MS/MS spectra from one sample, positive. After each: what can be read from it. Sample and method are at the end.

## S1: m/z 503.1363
120.056	2
177.016	30 "C7H6NaO4+"
178.023	12 "C7H7NaO4+•"
179.031	4
185.042	9 "C6H10NaO5+"
309.057	3
340.075	10
341.043	4
341.084	100 "C13H18NaO9+"
342.087	3
503.135	98 "C19H28NaO14+ precursor"
-> Ion C19H28NaO14+, likely [M+Na]+ of C19H28O14; structure open. Class: Organooxygen compounds. Estimated probability 0.99. Eluted at 24 s.
Ranked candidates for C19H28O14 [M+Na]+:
  COc1cc(O)cc(OC2OC(CO)C(O)C(O)C2O)c1OC1OC(CO)C(O)C(O)C1O (in silico) (0.11)
  COc1c(OC2OC(CO)C(O)C(O)C2O)ccc(OC2OC(CO)C(O)C(O)C2O)c1O (in silico) (0.04)
  COc1cc(OC2OC(CO)C(O)C(O)C2O)cc(O)c1OC1OC(CO)C(O)C(O)C1O (in silico) (0.04)
  something else (0.81)

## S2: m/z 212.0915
87.044	64 "C4H7O2+"
126.055	100 "C6H8NO2+ loss of C4H6O2"
167.070	3
170.914	3
188.924	6
193.930	7
212.092	47 "C10H14NO4+ precursor"
-> Ion C10H14NO4+, likely [M+H]+ of C10H13NO4; structure open. Estimated probability 0.90. Eluted at 24 s.
Ranked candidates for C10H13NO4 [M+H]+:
  4-(3-hydroxy-2-methyl-4-oxo-1-pyridinyl)butanoic acid, Cc1c(O)c(=O)ccn1CCCC(=O)O (0.12)
  4-[5-hydroxy-2-(hydroxymethyl)pyridin-1-ium-1-yl]butanoate, O=C([O-])CCC[n+]1cc(O)ccc1CO (0.04)
  something else (0.84)

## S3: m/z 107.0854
53.039	4
65.039	11 "C5H5+ loss of C3H6"
67.054	8 "C5H7+ loss of C3H4"
71.930	17
72.937	4
79.054	53 "C6H7+ loss of C2H4"
89.940	3
91.054	100 "C7H7+ loss of CH4"
92.057	2
92.062	2
97.008	42
105.070	37
107.085	84 "C8H11+ precursor"
-> The ion is C8H11+. Estimated probability 1.00. Eluted at 49 s.
Ranked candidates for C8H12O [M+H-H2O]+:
  2,5-dimethylcyclohexa-2,4-dien-1-ol, CC1=CC=C(C)C(O)C1 (0.07)
  1,5-dimethylcyclohexa-2,4-dien-1-ol, CC1=CC=CC(C)(O)C1 (0.06)
  1,4-dimethylcyclohexa-2,4-dien-1-ol, CC1=CCC(C)(O)C=C1 (0.05)
  something else (0.82)

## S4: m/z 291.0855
103.855	5
123.044	58 "C7H7O2+"
139.039	100 "C7H7O3+"
147.044	23 "C9H7O2+"
165.055	10 "C9H9O3+"
207.065	19 "C11H11O4+ loss of C4H4O2"
213.857	6
291.083	8 "C15H15O6+ precursor"
-> [M+H]+, C15H14O6, Oc1cc(O)c2c(c1)OC(c1ccc(O)c(O)c1)C(O)C2, epicatechin [level 2] Ambiguous: 3`,4,4`,5,7-Pentahydroxyflavan (Oc1cc(O)c2c(c1)OC(c1ccc(O)c(O)c1)CC2O) fits too. Eluted at 83 s.

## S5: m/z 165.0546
58.085	5
67.055	4 "C5H7+ loss of C4H2O3"
84.877	5
91.054	7 "C7H7+ loss of C2H2O3"
95.049	7 "C6H7O+ loss of C3H2O2"
95.085	8
101.098	4
108.143	4
109.101	8
119.049	41 "C8H7O+ loss of CH2O2"
119.085	10
123.080	22
137.096	39
141.979	8
142.967	35
147.044	100 "C9H7O2+ loss of H2O"
147.081	24
148.048	7
165.055	34 "C9H9O3+ precursor"
-> The ion is C9H9O3+. Estimated probability 1.00. Eluted at 87 s.

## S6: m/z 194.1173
58.066	20 "C3H8N+"
135.044	67 "C8H7O2+ loss of C3H9N"
136.047	3
140.113	2
194.117	100 "C11H16NO2+ precursor"
-> Ion C11H16NO2+, likely [M+H]+ of C11H15NO2; structure open. Estimated probability 0.91. Eluted at 94 s.
Ranked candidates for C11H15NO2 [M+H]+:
  1,3-Benzodioxolylbutanamine, CCC(N)Cc1ccc2c(c1)OCO2 (0.24)
  3-[[ethyl(methyl)amino]methyl]benzoic acid, CCN(C)Cc1cccc(C(=O)O)c1 (0.05)
  something else (0.71)

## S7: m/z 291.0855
123.044	52 "C7H7O2+"
139.039	100 "C7H7O3+"
147.044	20 "C9H7O2+"
151.039	2 "C8H7O3+"
161.059	3 "C10H9O2+"
165.055	21 "C9H9O3+"
207.064	9 "C11H11O4+ loss of C4H4O2"
291.086	5 "C15H15O6+ precursor"
-> [M+H]+, C15H14O6, Oc1cc(O)c2c(c1)OC(c1ccc(O)c(O)c1)C(O)C2, epicatechin [level 2] Could also be 3`,4,4`,5,7-Pentahydroxyflavan (Oc1cc(O)c2c(c1)OC(c1ccc(O)c(O)c1)CC2O). Eluted at 113 s.

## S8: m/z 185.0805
84.960	2
110.036	10 "C6H6O2+•"
125.060	54 "C7H9O2+ loss of C2H4O2"
139.039	6 "C7H7O3+ loss of C2H6O"
153.054	100 "C8H9O3+ loss of CH4O"
154.062	33 "C8H10O3+•"
170.057	6
185.081	40 "C9H13O4+ precursor"
-> [M+H]+, C9H12O4, COc1cc(O)cc(OC)c1OC, 3,4,5-Trimethoxyphenol [level 2]. Eluted at 114 s.

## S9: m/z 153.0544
70.942	4
79.018	2
82.041	3
95.013	12 "C5H3O2+ loss of C3H6O"
110.036	41 "C6H6O2+•"
111.044	7 "C6H7O2+ loss of C2H2O"
111.968	3
125.060	100 "C7H9O2+ loss of CO"
126.063	4
139.039	22 "C7H7O3+ loss of CH2"
153.055	36 "C8H9O3+ precursor"
-> The ion is C8H9O3+. Possibly formed in the source. Estimated probability 1.00. Eluted at 116 s.

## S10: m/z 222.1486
64.010	4
70.030	5 "C3H4NO+"
87.044	59 "C4H7O2+"
111.998	5
136.112	100 "C9H14N+ loss of C4H6O2"
163.076	6
222.148	100 "C13H20NO2+ precursor"
-> The ion is C13H20NO2+. Estimated probability 0.99. Eluted at 125 s.

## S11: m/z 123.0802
52.073	1
55.018	1 "C3H3O+ loss of C5H8"
55.055	1 "C4H7+ loss of C4H4O"
67.055	18 "C5H7+ loss of C3H4O"
72.937	13
79.054	10 "C6H7+ loss of C2H4O"
81.070	12 "C6H9+ loss of C2H2O"
90.948	7
93.070	6 "C7H9+ loss of CH2O"
95.049	8 "C6H7O+ loss of C2H4"
95.085	29 "C7H11+ loss of CO"
97.008	5
100.024	2
105.070	6 "C8H9+ loss of H2O"
113.963	2
123.080	100 "C8H11O+ precursor"
-> The ion is C8H11O+. Estimated probability 1.00. Eluted at 127 s.

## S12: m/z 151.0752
55.018	4 "C3H3O+ loss of C6H8O"
62.963	5
67.055	9 "C5H7+ loss of C4H4O2"
91.054	4 "C7H7+ loss of C2H4O2"
95.049	7 "C6H7O+ loss of C3H4O"
95.086	19 "C7H11+ loss of C2O2"
97.066	4
105.070	27 "C8H9+ loss of CH2O2"
109.065	5 "C7H9O+ loss of C2H2O"
123.044	7 "C7H7O2+ loss of C2H4"
123.080	100 "C8H11O+ loss of CO"
128.019	6
133.066	7 "C9H9O+ loss of H2O"
141.054	7
151.075	36 "C9H11O2+ precursor"
-> The ion is C9H11O2+. Possibly formed in the source. Estimated probability 1.00. Eluted at 128 s.

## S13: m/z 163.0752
79.055	5 "C6H7+ loss of C4H4O2"
83.045	4
84.960	9
91.054	7 "C7H7+ loss of C3H4O2"
93.070	4
103.054	6 "C8H7+ loss of C2H4O2"
105.034	4 "C7H5O+ loss of C3H6O"
107.049	100 "C7H7O+ loss of C3H4O"
107.086	5 "C8H11+ loss of C2O2"
113.964	8
116.966	7
117.070	5 "C9H9+ loss of CH2O2"
121.102	5
135.080	28 "C9H11O+ loss of CO"
139.982	21
140.029	5
163.075	53 "C10H11O2+ precursor"
-> The ion is C10H11O2+. Possibly formed in the source. Estimated probability 1.00. Eluted at 129 s.

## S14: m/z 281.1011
50.048	4
53.989	4
55.018	5 "C3H3O+"
81.034	100 "C5H5O+"
109.905	6
149.904	5
176.083	8
178.063	7
191.070	31 "C11H11O3+ loss of C3H6O3"
192.078	9
197.081	10 "C10H13O4+ loss of C4H4O2"
204.078	22 "C12H12O3+•"
205.049	9 "C11H9O4+ loss of C3H8O2"
206.057	25 "C11H10O4+•"
207.102	12 "C12H15O3+ loss of C2H2O3"
209.081	14 "C11H13O4+ loss of C3H4O2"
219.065	7 "C12H11O4+ loss of C2H6O2"
221.081	80 "C12H13O4+ loss of C2H4O2"
223.096	6 "C12H15O4+ loss of C2H2O2"
235.097	27 "C13H15O4+ loss of CH2O2"
236.067	8
248.068	9
250.083	8
251.092	7 "C13H15O5+ loss of CH2O"
261.123	7
263.092	95 "C14H15O5+ loss of H2O"
281.100	28 "C14H17O6+ precursor"
-> The ion is C14H17O6+. Estimated probability 0.99. Eluted at 130 s.

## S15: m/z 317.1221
61.029	7 "C2H5O2+"
69.034	16 "C4H5O+"
81.034	9 "C5H5O+"
87.044	19 "C4H7O2+"
97.028	17 "C5H5O2+"
102.091	52
115.039	7 "C5H7O3+"
123.117	5 "C9H15+"
153.055	10 "C8H9O3+"
166.062	7
167.070	28 "C9H11O3+"
170.058	21 "C8H10O4+•"
178.063	23 "C10H10O3+•"
181.085	7 "C10H13O3+"
182.056	34 "C9H10O4+•"
185.081	56 "C9H13O4+"
192.077	6
194.057	100 "C10H10O4+•"
195.064	5 "C10H11O4+"
197.081	58 "C10H13O4+"
209.080	57 "C11H13O4+"
221.081	8 "C12H13O4+ loss of C2H8O4"
223.097	7 "C12H15O4+ loss of C2H6O4"
227.092	29 "C11H15O5+ loss of C3H6O3"
235.097	4 "C13H15O4+ loss of CH6O4"
251.092	19 "C13H15O5+ loss of CH6O3"
263.090	30 "C14H15O5+ loss of 3 H2O"
281.100	6
-> Ion C14H21O8+, likely [M+H]+ of C14H20O8; structure open. Estimated probability 0.94. Eluted at 131 s.

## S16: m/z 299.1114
153.055	18 "C8H9O3+"
169.067	10
182.058	37 "C9H10O4+•"
185.081	19 "C9H13O4+"
189.000	10
192.078	86 "C11H12O3+•"
193.082	10
194.057	64 "C10H10O4+•"
197.081	76 "C10H13O4+"
204.790	11
208.073	41 "C11H12O4+•"
209.081	13 "C11H13O4+ loss of C3H6O3"
220.073	38 "C12H12O4+•"
223.056	12
223.096	53 "C12H15O4+ loss of C2H4O3"
235.096	60 "C13H15O4+ loss of CH2O2 + H2O"
236.068	57 "C12H12O5+•"
251.091	100 "C13H15O5+ loss of CH4O2"
259.063	12
263.092	23
268.069	15
281.103	21 "C14H17O6+ loss of H2O"
281.135	12
-> The ion is C14H19O7+. Estimated probability 0.99. Eluted at 131 s.

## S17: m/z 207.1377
84.960	11
85.029	100 "C4H5O2+"
105.070	8 "C8H9+"
109.101	13 "C8H13+ loss of C5H6O2"
123.117	82 "C9H15+ loss of C4H4O2"
143.084	6
147.117	8 "C11H15+ loss of C2H4O2"
149.059	12 "C9H9O2+ loss of C4H10"
149.096	42 "C10H13O+ loss of C3H6O"
189.127	11 "C13H17O+ loss of H2O"
207.138	72 "C13H19O2+ precursor"
-> The ion is C13H19O2+. Estimated probability 1.00. Eluted at 138 s.

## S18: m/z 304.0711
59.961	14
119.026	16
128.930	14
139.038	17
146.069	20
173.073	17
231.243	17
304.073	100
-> Unknown. Eluted at 143 s.

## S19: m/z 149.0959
55.018	1 "C3H3O+ loss of C7H10"
79.054	6 "C6H7+ loss of C4H6O"
89.940	7
90.903	2
91.054	13 "C7H7+ loss of C3H6O"
93.070	18 "C7H9+ loss of C3H4O"
103.054	2 "C8H7+ loss of C2H6O"
105.033	2 "C7H5O+ loss of C3H8"
105.070	15 "C8H9+ loss of C2H4O"
107.049	2 "C7H7O+ loss of C3H6"
107.086	7 "C8H11+ loss of C2H2O"
107.950	10
109.065	2 "C7H9O+ loss of C3H4"
116.062	3
121.028	3
121.064	16 "C8H9O+ loss of C2H4"
121.101	26 "C9H13+ loss of CO"
122.019	2
123.089	2
125.961	14
129.070	2
130.029	3
130.966	17
131.086	12 "C10H11+ loss of H2O"
149.096	100 "C10H13O+ precursor"
-> The ion is C10H13O+. Estimated probability 1.00. Eluted at 144 s.
Ranked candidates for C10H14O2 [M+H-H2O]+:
  Perillic acid, C=C(C)C1CC=C(C(=O)O)CC1 (0.11)
  something else (0.89)

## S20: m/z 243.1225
57.034	4
79.055	9 "C6H7+"
81.070	21 "C6H9+"
95.086	34 "C7H11+"
105.070	18 "C8H9+"
123.080	100 "C8H11O+"
140.047	18 "C7H8O3+•"
141.091	17 "C8H13O2+"
151.075	36 "C9H11O2+ loss of C3H8O3"
155.070	20 "C8H11O3+ loss of C4H8O2"
169.086	8 "C9H13O3+ loss of C3H6O2"
181.049	9 "C9H9O4+ loss of C3H10O"
187.096	10 "C9H15O4+ loss of C3H4O"
207.066	6
237.737	4
243.123	25 "C12H19O5+ precursor"
-> The ion is C12H19O5+. Estimated probability 0.99. Eluted at 147 s.

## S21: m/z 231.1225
55.055	11 "C4H7+"
57.034	6 "C3H5O+"
69.070	8 "C5H9+"
83.086	100 "C6H11+"
111.081	36 "C7H11O+"
112.084	6
157.086	26 "C8H13O3+ loss of C3H6O2"
175.097	69 "C8H15O4+ loss of C3H4O"
192.910	11
231.122	35 "C11H19O5+ precursor"
-> The ion is C11H19O5+. Estimated probability 0.99. Eluted at 153 s.
Ranked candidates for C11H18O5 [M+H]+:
  8-(oxiran-2-ylmethoxy)-8-oxooctanoic acid, O=C(O)CCCCCCC(=O)OCC1CO1 (0.24)
  O=C1CCCCCCC(=O)OC(CO)CO1 (in silico) (0.03)
  something else (0.73)

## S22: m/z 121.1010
53.039	6 "C4H5+ loss of C5H8"
67.055	21 "C5H7+ loss of C4H6"
78.997	4
79.054	61 "C6H7+ loss of C3H6"
84.960	16
91.054	20 "C7H7+ loss of C2H6"
93.070	100 "C7H9+ loss of C2H4"
97.007	39
103.054	6
105.070	21 "C8H9+ loss of CH4"
116.966	15
121.101	92 "C9H13+ precursor"
-> The ion is C9H13+. Estimated probability 1.00. Eluted at 161 s.

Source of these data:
Source: Homo sapiens
Acquired on: Q Exactive
Preparation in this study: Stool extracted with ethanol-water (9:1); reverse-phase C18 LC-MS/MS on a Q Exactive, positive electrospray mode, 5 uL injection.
Sample metadata: material: stool; extract: ethanol-water (9:1); time: visit 1; treatment: sleep restriction/sleep loss; method: C18 reverse phase, positive mode, Q Exactive
Data set: ONR Primary - Stool
Keywords: metabolomics, GNPS, Humans, Sleep
